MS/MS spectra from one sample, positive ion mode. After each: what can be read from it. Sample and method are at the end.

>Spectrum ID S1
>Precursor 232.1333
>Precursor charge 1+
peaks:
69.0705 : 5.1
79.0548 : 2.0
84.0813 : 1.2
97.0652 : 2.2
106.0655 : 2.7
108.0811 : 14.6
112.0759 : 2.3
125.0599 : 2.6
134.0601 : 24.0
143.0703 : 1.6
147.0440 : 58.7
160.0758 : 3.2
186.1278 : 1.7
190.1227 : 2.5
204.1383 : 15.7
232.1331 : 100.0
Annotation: The ion is C14H18NO2+. Confidence 1.00. Observed at 5.9 min.
Fragment ions: m/z 69.0705 C5H9+; m/z 106.0655 C7H8N+; m/z 108.0811 C7H10N+; m/z 125.0599 C7H9O2+; m/z 134.0601 C8H8NO+ (loss of C6H10O); m/z 147.0440 C9H7O2+ (loss of C5H11N); m/z 160.0758 C10H10NO+ (loss of C4H8O); m/z 190.1227 C12H16NO+ (loss of C2H2O); m/z 204.1383 C13H18NO+ (loss of CO); m/z 232.1331 precursor

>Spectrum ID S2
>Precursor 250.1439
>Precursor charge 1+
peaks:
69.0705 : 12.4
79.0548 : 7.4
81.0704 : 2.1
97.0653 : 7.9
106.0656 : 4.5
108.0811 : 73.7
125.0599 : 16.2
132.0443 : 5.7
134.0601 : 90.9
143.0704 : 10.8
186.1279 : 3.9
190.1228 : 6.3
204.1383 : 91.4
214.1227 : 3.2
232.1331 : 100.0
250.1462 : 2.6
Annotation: The ion is C14H20NO3+. Confidence 1.00. Observed at 5.9 min.
Fragment ions: m/z 69.0705 C5H9+; m/z 79.0548 C6H7+; m/z 97.0653 C6H9O+; m/z 106.0656 C7H8N+; m/z 108.0811 C7H10N+; m/z 125.0599 C7H9O2+; m/z 132.0443 C8H6NO+; m/z 134.0601 C8H8NO+; m/z 143.0704 C7H11O3+; m/z 190.1228 C12H16NO+ (loss of C2H4O2); m/z 204.1383 C13H18NO+ (loss of CH2O2); m/z 232.1331 C14H18NO2+ (loss of H2O); m/z 250.1462 precursor

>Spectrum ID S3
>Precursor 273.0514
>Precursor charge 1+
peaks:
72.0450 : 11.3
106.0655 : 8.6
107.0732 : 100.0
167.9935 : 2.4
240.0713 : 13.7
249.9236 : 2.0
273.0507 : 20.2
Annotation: Ion C14H13N2S2+, likely [M+H]+ of C14H12N2S2; structure open. Confidence 0.97. Observed at 6.0 min.
Fragment ions: m/z 106.0655 C7H8N+; m/z 107.0732 C7H9N+•; m/z 240.0713 C14H12N2S+•; m/z 273.0507 precursor

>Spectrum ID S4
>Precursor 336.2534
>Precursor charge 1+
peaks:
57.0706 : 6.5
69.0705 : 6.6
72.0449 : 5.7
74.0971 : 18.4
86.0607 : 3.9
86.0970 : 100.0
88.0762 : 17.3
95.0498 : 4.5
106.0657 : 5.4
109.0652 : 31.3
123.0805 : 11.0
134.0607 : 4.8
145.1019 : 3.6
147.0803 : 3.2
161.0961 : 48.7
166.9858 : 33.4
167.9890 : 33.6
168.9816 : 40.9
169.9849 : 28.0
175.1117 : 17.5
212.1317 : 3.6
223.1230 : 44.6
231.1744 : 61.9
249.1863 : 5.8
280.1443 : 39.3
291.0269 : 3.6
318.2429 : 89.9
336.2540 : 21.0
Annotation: The ion is C20H34NO3+. Confidence 1.00. Observed at 5.9 min.
Fragment ions: m/z 57.0706 C4H9+; m/z 69.0705 C5H9+; m/z 72.0449 C3H6NO+; m/z 74.0971 C4H12N+; m/z 86.0970 C5H12N+; m/z 88.0762 C4H10NO+; m/z 95.0498 C6H7O+; m/z 106.0657 C7H8N+; m/z 109.0652 C7H9O+; m/z 123.0805 C8H11O+; m/z 134.0607 C8H8NO+; m/z 161.0961 C11H13O+; m/z 175.1117 C12H15O+; m/z 231.1744 C16H23O+; m/z 249.1863 C16H25O2+ (loss of C4H9NO); m/z 318.2429 C20H32NO2+ (loss of H2O); m/z 336.2540 precursor

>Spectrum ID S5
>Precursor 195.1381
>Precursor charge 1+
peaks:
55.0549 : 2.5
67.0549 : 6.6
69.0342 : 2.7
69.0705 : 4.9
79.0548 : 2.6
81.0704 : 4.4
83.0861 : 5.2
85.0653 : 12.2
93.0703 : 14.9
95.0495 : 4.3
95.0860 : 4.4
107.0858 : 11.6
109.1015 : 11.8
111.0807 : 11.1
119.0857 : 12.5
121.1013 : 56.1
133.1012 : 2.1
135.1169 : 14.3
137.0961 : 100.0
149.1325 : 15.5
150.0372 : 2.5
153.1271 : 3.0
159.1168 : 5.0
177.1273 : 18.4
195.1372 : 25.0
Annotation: The ion is C12H19O2+. Confidence 1.00. Observed at 5.9 min.
Candidates for C12H18O2 [M+H]+, with the chance of each: 11% 3,4,4-trimethyl-5-(2-oxopropyl)cyclohex-2-en-1-one, CC(=O)CC1CC(=O)C=C(C)C1(C)C; 7% 7,7-dimethyl-1-(2-oxopropyl)bicyclo[2.2.1]heptan-2-one, CC(=O)CC12CCC(CC1=O)C2(C)C; 82% something else
Fragment ions: m/z 67.0549 C5H7+; m/z 69.0705 C5H9+; m/z 81.0704 C6H9+; m/z 83.0861 C6H11+; m/z 85.0653 C5H9O+; m/z 93.0703 C7H9+; m/z 95.0495 C6H7O+; m/z 95.0860 C7H11+; m/z 107.0858 C8H11+ (loss of C4H8O2); m/z 109.1015 C8H13+ (loss of C4H6O2); m/z 111.0807 C7H11O+ (loss of C5H8O); m/z 119.0857 C9H11+ (loss of C3H8O2); m/z 121.1013 C9H13+ (loss of C3H6O2); m/z 135.1169 C10H15+ (loss of C2H4O2); m/z 137.0961 C9H13O+ (loss of C3H6O); m/z 149.1325 C11H17+ (loss of CH2O2); m/z 159.1168 C12H15+ (loss of 2 H2O); m/z 177.1273 C12H17O+ (loss of H2O); m/z 195.1372 precursor

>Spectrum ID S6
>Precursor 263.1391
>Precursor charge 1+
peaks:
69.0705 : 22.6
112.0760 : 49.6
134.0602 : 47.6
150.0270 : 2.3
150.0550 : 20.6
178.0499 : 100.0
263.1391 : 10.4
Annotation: The ion is C14H19N2O3+. Confidence 1.00. Observed at 5.9 min.
Fragment ions: m/z 69.0705 C5H9+; m/z 112.0760 C6H10NO+; m/z 134.0602 C8H8NO+; m/z 150.0550 C8H8NO2+; m/z 178.0499 C9H8NO3+ (loss of C5H11N); m/z 263.1391 precursor

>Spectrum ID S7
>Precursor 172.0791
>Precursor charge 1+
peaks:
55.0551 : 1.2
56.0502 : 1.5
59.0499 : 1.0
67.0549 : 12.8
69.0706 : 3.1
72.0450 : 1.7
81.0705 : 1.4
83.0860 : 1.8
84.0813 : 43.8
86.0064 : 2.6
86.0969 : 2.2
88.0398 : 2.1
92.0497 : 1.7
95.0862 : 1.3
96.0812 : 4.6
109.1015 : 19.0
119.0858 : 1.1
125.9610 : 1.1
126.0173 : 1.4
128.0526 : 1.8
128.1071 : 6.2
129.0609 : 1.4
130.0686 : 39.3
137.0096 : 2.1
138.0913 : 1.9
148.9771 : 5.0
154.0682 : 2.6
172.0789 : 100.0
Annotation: The ion is C8H14NOS+. Confidence 0.96. Observed at 5.9 min.
Fragment ions: m/z 67.0549 C5H7+; m/z 69.0706 C5H9+; m/z 83.0860 C6H11+ (loss of C2H3NOS); m/z 84.0813 C5H10N+ (loss of C3H4OS); m/z 86.0064 C3H4NS+ (loss of C5H10O); m/z 86.0969 C5H12N+ (loss of C3H2OS); m/z 96.0812 C6H10N+ (loss of C2H4OS); m/z 109.1015 C8H13+ (loss of HNOS); m/z 128.0526 C6H10NS+ (loss of C2H4O); m/z 128.1071 C7H14NO+ (loss of CS); m/z 130.0686 C6H12NS+ (loss of C2H2O); m/z 138.0913 C8H12NO+ (loss of H2S); m/z 154.0682 C8H12NS+ (loss of H2O); m/z 172.0789 precursor

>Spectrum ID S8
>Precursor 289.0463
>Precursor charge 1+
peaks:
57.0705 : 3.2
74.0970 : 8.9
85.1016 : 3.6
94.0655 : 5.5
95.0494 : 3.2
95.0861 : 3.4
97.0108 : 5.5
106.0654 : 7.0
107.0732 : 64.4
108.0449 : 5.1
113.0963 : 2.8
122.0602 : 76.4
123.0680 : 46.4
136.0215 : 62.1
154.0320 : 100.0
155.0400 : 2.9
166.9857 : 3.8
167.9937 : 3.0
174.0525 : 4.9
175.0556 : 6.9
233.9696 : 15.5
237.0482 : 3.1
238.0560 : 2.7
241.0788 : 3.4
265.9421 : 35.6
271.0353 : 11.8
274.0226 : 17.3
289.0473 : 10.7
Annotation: Ion C14H13N2OS2+, likely [M+H]+ of C14H12N2OS2; structure open. Confidence 0.96. Observed at 6.0 min.
Fragment ions: m/z 94.0655 C6H8N+; m/z 97.0108 C5H5S+; m/z 106.0654 C7H8N+; m/z 107.0732 C7H9N+•; m/z 108.0449 C6H6NO+; m/z 122.0602 C7H8NO+; m/z 123.0680 C7H9NO+•; m/z 136.0215 C7H6NS+; m/z 154.0320 C7H8NOS+; m/z 289.0473 precursor

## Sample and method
Acquired on: Q Exactive HF
Preparation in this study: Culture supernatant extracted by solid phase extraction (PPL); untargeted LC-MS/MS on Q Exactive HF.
Material: culture supernatant
Extract: solid phase extraction (PPL)
Data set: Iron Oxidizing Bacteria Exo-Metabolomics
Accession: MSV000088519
